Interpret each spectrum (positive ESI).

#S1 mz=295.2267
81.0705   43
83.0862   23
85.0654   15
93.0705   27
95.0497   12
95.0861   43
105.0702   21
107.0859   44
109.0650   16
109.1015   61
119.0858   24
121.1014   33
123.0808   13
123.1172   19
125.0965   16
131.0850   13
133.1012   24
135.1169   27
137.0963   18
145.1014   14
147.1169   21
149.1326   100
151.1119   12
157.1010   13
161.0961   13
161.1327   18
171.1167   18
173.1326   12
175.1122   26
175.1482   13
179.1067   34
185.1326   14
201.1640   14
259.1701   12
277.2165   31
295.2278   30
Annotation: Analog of FA 18:4; mass difference +18.0106, +H2O. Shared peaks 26, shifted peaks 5. Ion formula C18H31O3+. Treat the relationship as a lead only. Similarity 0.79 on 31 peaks. Retention 10.1 min.
Peaks: 81.0705 = C6H9+; 83.0862 = C6H11+; 93.0705 = C7H9+; 95.0861 = C7H11+; 105.0702 = C8H9+ (C10H22O3 lost); 107.0859 = C8H11+ (C10H20O3 lost); 109.0650 = C7H9O+ (C11H22O2 lost); 109.1015 = C8H13+ (C10H18O3 lost); 119.0858 = C9H11+ (C9H20O3 lost); 123.0808 = C8H11O+ (C10H20O2 lost); 123.1172 = C9H15+ (C9H16O3 lost); 125.0965 = C8H13O+ (C10H18O2 lost); 135.1169 = C10H15+ (C8H16O3 lost); 137.0963 = C9H13O+ (C9H18O2 lost); 147.1169 = C11H15+ (C7H16O3 lost); 149.1326 = C11H17+ (C7H14O3 lost); 151.1119 = C10H15O+ (C8H16O2 lost); 161.1327 = C12H17+ (C6H14O3 lost); 175.1482 = C13H19+ (C5H12O3 lost); 179.1067 = C11H15O2+ (C7H16O lost); 277.2165 = C18H29O2+ (H2O lost); 295.2278 = C18H31O3+ precursor

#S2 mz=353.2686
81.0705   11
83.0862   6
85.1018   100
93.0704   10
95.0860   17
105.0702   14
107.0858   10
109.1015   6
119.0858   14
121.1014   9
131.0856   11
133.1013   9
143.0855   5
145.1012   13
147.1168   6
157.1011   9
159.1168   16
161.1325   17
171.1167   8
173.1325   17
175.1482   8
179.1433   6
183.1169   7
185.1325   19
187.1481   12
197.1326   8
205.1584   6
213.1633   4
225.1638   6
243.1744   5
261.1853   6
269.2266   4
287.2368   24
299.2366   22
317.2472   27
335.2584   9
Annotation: Likely formula C21H36O4 ([M+H]+, ion C21H37O4+). Retention 9.8 min.
Peaks: 81.0705 = C6H9+; 83.0862 = C6H11+; 85.1018 = C6H13+; 93.0704 = C7H9+; 95.0860 = C7H11+; 105.0702 = C8H9+; 107.0858 = C8H11+; 109.1015 = C8H13+; 119.0858 = C9H11+; 131.0856 = C10H11+; 143.0855 = C11H11+; 147.1168 = C11H15+; 161.1325 = C12H17+ (C9H20O4 lost); 171.1167 = C13H15+ (C8H22O4 lost); 173.1325 = C13H17+ (C8H20O4 lost); 175.1482 = C13H19+ (C8H18O4 lost); 179.1433 = C12H19O+ (C9H18O3 lost); 183.1169 = C14H15+ (C7H22O4 lost); 185.1325 = C14H17+ (C7H20O4 lost); 187.1481 = C14H19+ (C7H18O4 lost); 205.1584 = C14H21O+ (C7H16O3 lost); 269.2266 = C20H29+ (CH8O4 lost); 287.2368 = C20H31O+ (CH6O3 lost); 335.2584 = C21H35O3+ (H2O lost)

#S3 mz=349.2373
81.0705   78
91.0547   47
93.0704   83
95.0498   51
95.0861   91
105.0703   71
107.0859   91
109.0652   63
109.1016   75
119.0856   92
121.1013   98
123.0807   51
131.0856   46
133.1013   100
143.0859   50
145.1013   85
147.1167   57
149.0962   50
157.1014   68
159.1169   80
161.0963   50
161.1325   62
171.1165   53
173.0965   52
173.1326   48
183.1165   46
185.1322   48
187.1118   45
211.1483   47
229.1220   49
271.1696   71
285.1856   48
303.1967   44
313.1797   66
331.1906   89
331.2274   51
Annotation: Likely formula C21H32O4 ([M+H]+, ion C21H33O4+). Retention 9.7 min.
Peaks: 81.0705 = C6H9+; 91.0547 = C7H7+; 93.0704 = C7H9+; 95.0498 = C6H7O+; 95.0861 = C7H11+; 105.0703 = C8H9+; 107.0859 = C8H11+; 109.0652 = C7H9O+; 109.1016 = C8H13+; 119.0856 = C9H11+; 123.0807 = C8H11O+; 131.0856 = C10H11+; 143.0859 = C11H11+; 147.1167 = C11H15+; 149.0962 = C10H13O+; 161.1325 = C12H17+ (C9H16O4 lost); 171.1165 = C13H15+ (C8H18O4 lost); 173.1326 = C13H17+ (C8H16O4 lost); 183.1165 = C14H15+ (C7H18O4 lost); 185.1322 = C14H17+ (C7H16O4 lost); 187.1118 = C13H15O+ (C8H18O3 lost); 271.1696 = C18H23O2+ (C3H10O2 lost); 285.1856 = C19H25O2+ (C2H8O2 lost); 303.1967 = C19H27O3+ (C2H6O lost); 331.2274 = C21H31O3+ (H2O lost)

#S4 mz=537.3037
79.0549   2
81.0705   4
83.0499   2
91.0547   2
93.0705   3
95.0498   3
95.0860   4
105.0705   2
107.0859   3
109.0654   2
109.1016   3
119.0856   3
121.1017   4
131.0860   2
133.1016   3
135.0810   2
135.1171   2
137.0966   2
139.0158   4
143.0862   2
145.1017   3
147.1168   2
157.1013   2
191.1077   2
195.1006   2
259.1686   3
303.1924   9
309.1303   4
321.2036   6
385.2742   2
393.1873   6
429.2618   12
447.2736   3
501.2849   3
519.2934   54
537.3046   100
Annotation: Likely formula C27H46O9 ([M+Na]+, ion C27H46NaO9+). Retention 9.6 min.
Peaks: 79.0549 = C6H7+; 81.0705 = C6H9+; 83.0499 = C5H7O+; 93.0705 = C7H9+; 95.0498 = C6H7O+; 95.0860 = C7H11+; 107.0859 = C8H11+; 109.0654 = C7H9O+; 109.1016 = C8H13+; 119.0856 = C9H11+; 137.0966 = C9H13O+; 321.2036 = C17H30NaO4+; 385.2742 = C25H37O3+ (C2H9NaO6 lost); 429.2618 = C24H38NaO5+ (C3H8O4 lost); 447.2736 = C24H40NaO6+ (C3H6O3 lost); 519.2934 = C27H44NaO8+ (H2O lost); 537.3046 = C27H46NaO9+ precursor

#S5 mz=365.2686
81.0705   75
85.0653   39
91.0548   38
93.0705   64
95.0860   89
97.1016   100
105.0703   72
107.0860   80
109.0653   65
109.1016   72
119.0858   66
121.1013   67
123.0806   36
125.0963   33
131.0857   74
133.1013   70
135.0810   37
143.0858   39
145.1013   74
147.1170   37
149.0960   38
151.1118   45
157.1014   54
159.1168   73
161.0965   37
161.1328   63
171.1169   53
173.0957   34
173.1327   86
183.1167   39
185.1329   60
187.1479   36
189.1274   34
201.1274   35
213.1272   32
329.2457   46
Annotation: Likely formula C22H36O4 ([M+H]+, ion C22H37O4+). Retention 9.9 min.
Peaks: 81.0705 = C6H9+; 85.0653 = C5H9O+; 91.0548 = C7H7+; 93.0705 = C7H9+; 95.0860 = C7H11+; 97.1016 = C7H13+; 105.0703 = C8H9+; 107.0860 = C8H11+; 109.0653 = C7H9O+; 109.1016 = C8H13+; 119.0858 = C9H11+; 123.0806 = C8H11O+; 125.0963 = C8H13O+; 131.0857 = C10H11+; 143.0858 = C11H11+; 147.1170 = C11H15+; 149.0960 = C10H13O+; 151.1118 = C10H15O+; 161.1328 = C12H17+; 171.1169 = C13H15+ (C9H22O4 lost); 173.1327 = C13H17+ (C9H20O4 lost); 183.1167 = C14H15+ (C8H22O4 lost); 185.1329 = C14H17+ (C8H20O4 lost); 187.1479 = C14H19+ (C8H18O4 lost); 189.1274 = C13H17O+ (C9H20O3 lost)

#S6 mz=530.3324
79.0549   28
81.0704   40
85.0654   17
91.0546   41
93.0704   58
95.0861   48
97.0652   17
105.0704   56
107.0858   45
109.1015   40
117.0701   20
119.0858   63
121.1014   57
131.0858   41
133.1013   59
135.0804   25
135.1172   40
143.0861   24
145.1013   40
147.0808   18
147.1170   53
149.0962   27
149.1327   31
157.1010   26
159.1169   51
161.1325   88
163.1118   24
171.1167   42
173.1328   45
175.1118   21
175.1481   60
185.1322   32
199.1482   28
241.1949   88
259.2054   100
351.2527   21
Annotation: Likely formula C27H44O9 ([M+NH4]+, ion C27H48NO9+). Retention 9.9 min.
Peaks: 79.0549 = C6H7+; 81.0704 = C6H9+; 85.0654 = C5H9O+; 91.0546 = C7H7+; 93.0704 = C7H9+; 95.0861 = C7H11+; 97.0652 = C6H9O+; 105.0704 = C8H9+; 107.0858 = C8H11+; 109.1015 = C8H13+; 117.0701 = C9H9+; 119.0858 = C9H11+; 131.0858 = C10H11+; 135.1172 = C10H15+; 143.0861 = C11H11+; 147.0808 = C10H11O+; 147.1170 = C11H15+; 149.0962 = C10H13O+; 149.1327 = C11H17+; 161.1325 = C12H17+; 163.1118 = C11H15O+; 171.1167 = C13H15+; 173.1328 = C13H17+; 175.1118 = C12H15O+; 175.1481 = C13H19+; 185.1322 = C14H17+; 199.1482 = C15H19+; 241.1949 = C18H25+; 259.2054 = C18H27O+

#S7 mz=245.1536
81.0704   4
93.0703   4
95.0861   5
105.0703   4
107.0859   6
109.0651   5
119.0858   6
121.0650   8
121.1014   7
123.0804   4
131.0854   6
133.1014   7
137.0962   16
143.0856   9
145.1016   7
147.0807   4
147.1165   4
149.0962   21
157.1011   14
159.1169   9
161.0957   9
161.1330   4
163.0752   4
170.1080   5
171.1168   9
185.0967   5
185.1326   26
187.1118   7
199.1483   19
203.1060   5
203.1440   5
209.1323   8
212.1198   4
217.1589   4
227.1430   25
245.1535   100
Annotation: Composition C16H21O2+; not identified further. Retention 10.2 min.
Peaks: 81.0704 = C6H9+ (C10H12O2 lost); 93.0703 = C7H9+ (C9H12O2 lost); 95.0861 = C7H11+ (C9H10O2 lost); 105.0703 = C8H9+ (C8H12O2 lost); 107.0859 = C8H11+ (C8H10O2 lost); 109.0651 = C7H9O+ (C9H12O lost); 119.0858 = C9H11+ (C7H10O2 lost); 121.0650 = C8H9O+ (C8H12O lost); 123.0804 = C8H11O+ (C8H10O lost); 131.0854 = C10H11+ (C6H10O2 lost); 137.0962 = C9H13O+ (C7H8O lost); 143.0856 = C11H11+ (C5H10O2 lost); 147.0807 = C10H11O+ (C6H10O lost); 147.1165 = C11H15+ (C5H6O2 lost); 149.0962 = C10H13O+ (C6H8O lost); 161.1330 = C12H17+ (C4H4O2 lost); 163.0752 = C10H11O2+ (C6H10 lost); 171.1168 = C13H15+ (C3H6O2 lost); 185.0967 = C13H13O+ (C3H8O lost); 185.1326 = C14H17+ (C2H4O2 lost); 187.1118 = C13H15O+ (C3H6O lost); 199.1483 = C15H19+ (CH2O2 lost); 203.1440 = C14H19O+ (C2H2O lost); 209.1323 = C16H17+ (2 H2O lost); 212.1198 = C15H16O+•; 217.1589 = C15H21O+ (CO lost); 227.1430 = C16H19O+ (H2O lost); 245.1535 = C16H21O2+ precursor

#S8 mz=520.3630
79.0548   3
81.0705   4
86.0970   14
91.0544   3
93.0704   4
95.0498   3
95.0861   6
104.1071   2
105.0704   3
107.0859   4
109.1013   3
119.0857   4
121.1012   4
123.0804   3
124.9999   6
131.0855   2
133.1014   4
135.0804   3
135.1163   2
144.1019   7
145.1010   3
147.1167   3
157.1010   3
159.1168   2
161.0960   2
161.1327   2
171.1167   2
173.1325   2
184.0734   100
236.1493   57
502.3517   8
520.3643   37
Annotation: Level 3: LDGTS 20:5 | C30H49NO6 | [M+H]+. Retention 9.9 min.
Peaks: 95.0861 = C7H11+; 107.0859 = C8H11+; 119.0857 = C9H11+; 144.1019 = C7H14NO2+; 236.1493 = C10H22NO5+; 520.3643 = C30H50NO6+ precursor

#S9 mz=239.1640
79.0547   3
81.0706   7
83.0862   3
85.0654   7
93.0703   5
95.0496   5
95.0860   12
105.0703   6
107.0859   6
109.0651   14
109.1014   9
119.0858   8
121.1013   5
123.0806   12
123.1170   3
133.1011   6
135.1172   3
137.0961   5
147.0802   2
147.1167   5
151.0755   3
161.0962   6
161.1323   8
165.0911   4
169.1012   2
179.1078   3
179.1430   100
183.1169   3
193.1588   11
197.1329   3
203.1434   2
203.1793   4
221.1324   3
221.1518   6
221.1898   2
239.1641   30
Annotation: Likely formula C14H22O3 ([M+H]+, ion C14H23O3+). Retention 10.0 min.
Peaks: 81.0706 = C6H9+ (C8H14O3 lost); 85.0654 = C5H9O+ (C9H14O2 lost); 93.0703 = C7H9+ (C7H14O3 lost); 95.0496 = C6H7O+ (C8H16O2 lost); 95.0860 = C7H11+ (C7H12O3 lost); 105.0703 = C8H9+ (C6H14O3 lost); 107.0859 = C8H11+ (C6H12O3 lost); 109.0651 = C7H9O+ (C7H14O2 lost); 109.1014 = C8H13+ (C6H10O3 lost); 119.0858 = C9H11+ (C5H12O3 lost); 123.0806 = C8H11O+ (C6H12O2 lost); 137.0961 = C9H13O+ (C5H10O2 lost); 147.1167 = C11H15+ (C3H8O3 lost); 161.1323 = C12H17+ (C2H6O3 lost); 165.0911 = C10H13O2+ (C4H10O lost); 179.1430 = C12H19O+ (C2H4O2 lost); 193.1588 = C13H21O+ (CH2O2 lost); 239.1641 = C14H23O3+ precursor

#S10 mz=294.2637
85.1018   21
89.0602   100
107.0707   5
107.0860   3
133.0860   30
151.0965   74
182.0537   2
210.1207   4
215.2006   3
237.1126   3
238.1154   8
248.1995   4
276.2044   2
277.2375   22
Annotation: Likely formula C15H32O4 ([M+NH4]+, ion C15H36NO4+). Likely class: Organooxygen compounds. Retention 10.0 min.
Structure candidates for C15H32O4 [M+NH4]+, most likely first: 2-[2-(2-nonoxyethoxy)ethoxy]ethanol, CCCCCCCCCOCCOCCOCCO (0.45); 2-[2-[2-(7-methyloctoxy)ethoxy]ethoxy]ethanol, CC(C)CCCCCCOCCOCCOCCO (0.04); other (0.51)
Peaks: 85.1018 = C6H13+; 107.0707 = C4H11O3+ (C11H25NO lost); 151.0965 = C6H15O4+ (C9H21N lost); 277.2375 = C15H33O4+ (NH3 lost)

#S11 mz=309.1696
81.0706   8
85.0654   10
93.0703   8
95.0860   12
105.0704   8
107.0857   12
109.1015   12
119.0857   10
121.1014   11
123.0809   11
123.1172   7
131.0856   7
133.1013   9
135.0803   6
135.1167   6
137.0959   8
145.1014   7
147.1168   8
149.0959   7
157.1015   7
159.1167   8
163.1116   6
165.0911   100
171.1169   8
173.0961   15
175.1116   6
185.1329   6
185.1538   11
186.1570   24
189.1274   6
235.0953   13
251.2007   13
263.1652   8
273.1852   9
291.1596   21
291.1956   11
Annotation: Composition C17H25O5+; not identified further. Retention 9.7 min.
Peaks: 81.0706 = C6H9+; 85.0654 = C5H9O+; 93.0703 = C7H9+; 95.0860 = C7H11+; 105.0704 = C8H9+; 107.0857 = C8H11+; 109.1015 = C8H13+; 119.0857 = C9H11+ (C8H14O5 lost); 123.0809 = C8H11O+ (C9H14O4 lost); 123.1172 = C9H15+ (C8H10O5 lost); 131.0856 = C10H11+ (C7H14O5 lost); 135.1167 = C10H15+ (C7H10O5 lost); 137.0959 = C9H13O+ (C8H12O4 lost); 147.1168 = C11H15+ (C6H10O5 lost); 149.0959 = C10H13O+ (C7H12O4 lost); 163.1116 = C11H15O+ (C6H10O4 lost); 165.0911 = C10H13O2+ (C7H12O3 lost); 171.1169 = C13H15+ (C4H10O5 lost); 175.1116 = C12H15O+ (C5H10O4 lost); 185.1329 = C14H17+ (C3H8O5 lost); 185.1538 = C11H21O2+ (C6H4O3 lost); 189.1274 = C13H17O+ (C4H8O4 lost); 263.1652 = C16H23O3+ (CH2O2 lost); 291.1596 = C17H23O4+ (H2O lost)

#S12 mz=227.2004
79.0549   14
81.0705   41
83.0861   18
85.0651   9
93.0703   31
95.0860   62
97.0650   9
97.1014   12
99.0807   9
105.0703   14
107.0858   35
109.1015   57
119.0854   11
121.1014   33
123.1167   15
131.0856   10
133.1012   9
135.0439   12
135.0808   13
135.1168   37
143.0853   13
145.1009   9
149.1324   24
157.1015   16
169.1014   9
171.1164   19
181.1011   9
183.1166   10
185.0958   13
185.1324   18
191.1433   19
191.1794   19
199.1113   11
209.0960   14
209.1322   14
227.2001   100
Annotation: Likely formula C14H26O2 ([M+H]+, ion C14H27O2+). Retention 10.0 min.
Structure candidates for C14H26O2 [M+H]+, most likely first: 14-hydroxytetradec-9-en-2-one, CC(=O)CCCCCCC=CCCCCO (0.12); other (0.88)
Peaks: 79.0549 = C6H7+ (C8H20O2 lost); 81.0705 = C6H9+ (C8H18O2 lost); 83.0861 = C6H11+ (C8H16O2 lost); 85.0651 = C5H9O+ (C9H18O lost); 93.0703 = C7H9+ (C7H18O2 lost); 95.0860 = C7H11+ (C7H16O2 lost); 97.0650 = C6H9O+ (C8H18O lost); 97.1014 = C7H13+ (C7H14O2 lost); 99.0807 = C6H11O+ (C8H16O lost); 105.0703 = C8H9+ (C6H18O2 lost); 107.0858 = C8H11+ (C6H16O2 lost); 109.1015 = C8H13+ (C6H14O2 lost); 119.0854 = C9H11+ (C5H16O2 lost); 123.1167 = C9H15+ (C5H12O2 lost); 149.1324 = C11H17+ (C3H10O2 lost); 191.1794 = C14H23+ (2 H2O lost); 227.2001 = C14H27O2+ precursor

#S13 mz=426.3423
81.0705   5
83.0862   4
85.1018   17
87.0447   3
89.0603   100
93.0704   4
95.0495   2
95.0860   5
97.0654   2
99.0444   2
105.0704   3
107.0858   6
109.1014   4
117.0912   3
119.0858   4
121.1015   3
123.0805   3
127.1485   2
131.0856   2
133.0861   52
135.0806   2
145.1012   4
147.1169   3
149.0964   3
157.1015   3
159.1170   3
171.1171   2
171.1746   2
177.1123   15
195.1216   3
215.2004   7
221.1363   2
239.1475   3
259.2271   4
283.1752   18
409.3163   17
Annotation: Likely formula C21H44O7 ([M+NH4]+, ion C21H48NO7+). Likely class: Organooxygen compounds. Retention 10.0 min.
Structure candidates for C21H44O7 [M+NH4]+, most likely first: CCCCCCCCCOCCOCCOCCOCCOCCOCCO (0.49); other (0.51)
Peaks: 81.0705 = C6H9+; 85.1018 = C6H13+; 89.0603 = C4H9O2+; 95.0860 = C7H11+; 107.0858 = C8H11+; 109.1014 = C8H13+; 177.1123 = C8H17O4+; 215.2004 = C13H27O2+; 283.1752 = C12H27O7+ (C9H21N lost); 409.3163 = C21H45O7+ (NH3 lost)

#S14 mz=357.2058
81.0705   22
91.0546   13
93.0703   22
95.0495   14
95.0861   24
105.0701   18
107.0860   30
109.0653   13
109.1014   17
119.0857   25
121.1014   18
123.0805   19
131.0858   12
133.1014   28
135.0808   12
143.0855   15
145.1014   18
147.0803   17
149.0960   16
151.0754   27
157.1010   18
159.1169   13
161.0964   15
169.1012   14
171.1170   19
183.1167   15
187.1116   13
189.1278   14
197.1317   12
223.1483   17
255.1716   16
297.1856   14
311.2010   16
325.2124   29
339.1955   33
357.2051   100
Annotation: Composition C22H29O4+; not identified further. Retention 9.8 min.
Peaks: 81.0705 = C6H9+; 91.0546 = C7H7+; 93.0703 = C7H9+; 95.0495 = C6H7O+; 95.0861 = C7H11+; 105.0701 = C8H9+; 107.0860 = C8H11+; 109.0653 = C7H9O+; 109.1014 = C8H13+; 119.0857 = C9H11+; 123.0805 = C8H11O+; 131.0858 = C10H11+; 143.0855 = C11H11+; 147.0803 = C10H11O+; 149.0960 = C10H13O+; 151.0754 = C9H11O2+; 169.1012 = C13H13+ (C9H16O4 lost); 171.1170 = C13H15+ (C9H14O4 lost); 183.1167 = C14H15+ (C8H14O4 lost); 187.1116 = C13H15O+ (C9H14O3 lost); 189.1278 = C13H17O+ (C9H12O3 lost); 223.1483 = C17H19+ (C5H10O4 lost); 297.1856 = C20H25O2+ (C2H4O2 lost); 311.2010 = C21H27O2+ (CH2O2 lost); 339.1955 = C22H27O3+ (H2O lost); 357.2051 = C22H29O4+ precursor

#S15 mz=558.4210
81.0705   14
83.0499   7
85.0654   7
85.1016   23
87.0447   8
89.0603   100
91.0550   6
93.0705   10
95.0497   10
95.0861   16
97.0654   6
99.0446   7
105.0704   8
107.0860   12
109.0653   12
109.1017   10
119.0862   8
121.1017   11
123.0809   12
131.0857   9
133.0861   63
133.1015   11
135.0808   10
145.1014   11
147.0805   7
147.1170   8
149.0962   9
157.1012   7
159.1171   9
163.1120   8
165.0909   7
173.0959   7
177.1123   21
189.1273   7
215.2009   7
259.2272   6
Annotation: Likely formula C27H56O10 ([M+NH4]+, ion C27H60NO10+). Likely class: Organooxygen compounds. Retention 10.0 min.
Structure candidates for C27H56O10 [M+NH4]+, most likely first: CCCCCCCCCOCCOCCOCCOCCOCCOCCOCCOCCOCCO (0.19); other (0.81)
Peaks: 81.0705 = C6H9+; 83.0499 = C5H7O+; 85.0654 = C5H9O+; 85.1016 = C6H13+; 87.0447 = C4H7O2+; 89.0603 = C4H9O2+; 91.0550 = C7H7+; 93.0705 = C7H9+; 95.0497 = C6H7O+; 95.0861 = C7H11+; 97.0654 = C6H9O+; 99.0446 = C5H7O2+; 105.0704 = C8H9+; 107.0860 = C8H11+; 109.0653 = C7H9O+; 109.1017 = C8H13+; 119.0862 = C9H11+; 123.0809 = C8H11O+; 131.0857 = C10H11+; 147.0805 = C10H11O+; 147.1170 = C11H15+; 149.0962 = C10H13O+; 163.1120 = C11H15O+; 165.0909 = C10H13O2+; 177.1123 = C8H17O4+; 189.1273 = C13H17O+; 215.2009 = C13H27O2+; 259.2272 = C15H31O3+

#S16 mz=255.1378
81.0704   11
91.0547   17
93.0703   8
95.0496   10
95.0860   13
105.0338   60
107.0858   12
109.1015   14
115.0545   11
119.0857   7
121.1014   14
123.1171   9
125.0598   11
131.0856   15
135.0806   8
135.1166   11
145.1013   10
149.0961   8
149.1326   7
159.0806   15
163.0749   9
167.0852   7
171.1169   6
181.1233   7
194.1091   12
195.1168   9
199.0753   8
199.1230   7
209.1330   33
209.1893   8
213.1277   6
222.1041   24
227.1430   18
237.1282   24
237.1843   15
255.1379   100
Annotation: Composition C17H19O2+; not identified further. Retention 9.9 min.
Peaks: 81.0704 = C6H9+ (C11H10O2 lost); 91.0547 = C7H7+ (C10H12O2 lost); 93.0703 = C7H9+ (C10H10O2 lost); 95.0496 = C6H7O+ (C11H12O lost); 95.0860 = C7H11+ (C10H8O2 lost); 105.0338 = C7H5O+ (C10H14O lost); 107.0858 = C8H11+ (C9H8O2 lost); 109.1015 = C8H13+ (C9H6O2 lost); 115.0545 = C9H7+ (C8H12O2 lost); 119.0857 = C9H11+ (C8H8O2 lost); 123.1171 = C9H15+ (C8H4O2 lost); 125.0598 = C7H9O2+ (C10H10 lost); 131.0856 = C10H11+ (C7H8O2 lost); 135.1166 = C10H15+ (C7H4O2 lost); 149.0961 = C10H13O+ (C7H6O lost); 159.0806 = C11H11O+ (C6H8O lost); 163.0749 = C10H11O2+ (C7H8 lost); 167.0852 = C13H11+ (C4H8O2 lost); 171.1169 = C13H15+ (C4H4O2 lost); 194.1091 = C15H14+•; 195.1168 = C15H15+ (C2H4O2 lost); 199.0753 = C13H11O2+ (C4H8 lost); 209.1330 = C16H17+ (CH2O2 lost); 213.1277 = C15H17O+ (C2H2O lost); 222.1041 = C16H14O+•; 227.1430 = C16H19O+ (CO lost); 237.1282 = C17H17O+ (H2O lost); 255.1379 = C17H19O2+ precursor

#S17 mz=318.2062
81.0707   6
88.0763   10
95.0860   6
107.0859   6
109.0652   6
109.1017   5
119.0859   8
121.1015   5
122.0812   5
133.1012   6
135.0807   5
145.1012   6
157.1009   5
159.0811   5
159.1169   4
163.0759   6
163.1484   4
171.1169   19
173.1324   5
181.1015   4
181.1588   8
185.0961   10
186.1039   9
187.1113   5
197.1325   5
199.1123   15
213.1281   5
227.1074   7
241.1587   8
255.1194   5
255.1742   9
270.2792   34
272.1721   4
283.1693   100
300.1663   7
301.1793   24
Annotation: Likely formula C19H24O3 ([M+NH4]+, ion C19H28NO3+). Retention 9.7 min.
Peaks: 81.0707 = C6H9+; 95.0860 = C7H11+; 107.0859 = C8H11+; 109.0652 = C7H9O+; 109.1017 = C8H13+; 119.0859 = C9H11+ (C10H17NO3 lost); 159.0811 = C11H11O+ (C8H17NO2 lost); 163.0759 = C10H11O2+ (C9H17NO lost); 163.1484 = C12H19+ (C7H9NO3 lost); 171.1169 = C13H15+ (C6H13NO3 lost); 173.1324 = C13H17+ (C6H11NO3 lost); 181.1588 = C12H21O+ (C7H7NO2 lost); 185.0961 = C13H13O+ (C6H15NO2 lost); 187.1113 = C13H15O+ (C6H13NO2 lost); 197.1325 = C15H17+ (C4H11NO3 lost); 199.1123 = C14H15O+ (C5H13NO2 lost); 213.1281 = C15H17O+ (C4H11NO2 lost); 241.1587 = C17H21O+ (C2H7NO2 lost); 255.1742 = C18H23O+ (CH5NO2 lost); 283.1693 = C19H23O2+ (H2O + NH3 lost)

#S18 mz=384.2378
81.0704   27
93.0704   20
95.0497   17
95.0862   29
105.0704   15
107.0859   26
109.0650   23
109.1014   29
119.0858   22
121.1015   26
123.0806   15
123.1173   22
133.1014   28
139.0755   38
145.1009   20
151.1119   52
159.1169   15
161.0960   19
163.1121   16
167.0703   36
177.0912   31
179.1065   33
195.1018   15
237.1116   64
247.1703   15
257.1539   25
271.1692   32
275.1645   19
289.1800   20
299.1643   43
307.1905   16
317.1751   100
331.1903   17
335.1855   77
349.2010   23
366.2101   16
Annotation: Likely formula C20H30O6 ([M+NH4]+, ion C20H34NO6+). Retention 9.8 min.
Peaks: 81.0704 = C6H9+; 93.0704 = C7H9+; 95.0497 = C6H7O+; 95.0862 = C7H11+; 105.0704 = C8H9+; 107.0859 = C8H11+; 109.0650 = C7H9O+; 109.1014 = C8H13+; 119.0858 = C9H11+; 123.0806 = C8H11O+; 123.1173 = C9H15+; 139.0755 = C8H11O2+; 151.1119 = C10H15O+; 163.1121 = C11H15O+; 167.0703 = C9H11O3+; 177.0912 = C11H13O2+; 179.1065 = C11H15O2+; 195.1018 = C11H15O3+ (C9H19NO3 lost); 247.1703 = C16H23O2+ (C4H11NO4 lost); 257.1539 = C17H21O2+ (C3H13NO4 lost); 271.1692 = C18H23O2+ (C2H11NO4 lost); 275.1645 = C17H23O3+ (C3H11NO3 lost); 289.1800 = C18H25O3+ (C2H9NO3 lost); 299.1643 = C19H23O3+ (CH11NO3 lost); 307.1905 = C18H27O4+ (C2H7NO2 lost); 317.1751 = C19H25O4+ (CH9NO2 lost); 331.1903 = C20H27O4+ (2 H2O + NH3 lost); 335.1855 = C19H27O5+ (CH7NO lost); 349.2010 = C20H29O5+ (H2O + NH3 lost)

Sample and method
Source given for the study: environmental samples
MS platform: Q Exactive
Preparation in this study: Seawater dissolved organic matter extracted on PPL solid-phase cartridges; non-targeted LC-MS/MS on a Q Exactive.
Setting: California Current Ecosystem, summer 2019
Extract: PPL solid-phase extraction
Material: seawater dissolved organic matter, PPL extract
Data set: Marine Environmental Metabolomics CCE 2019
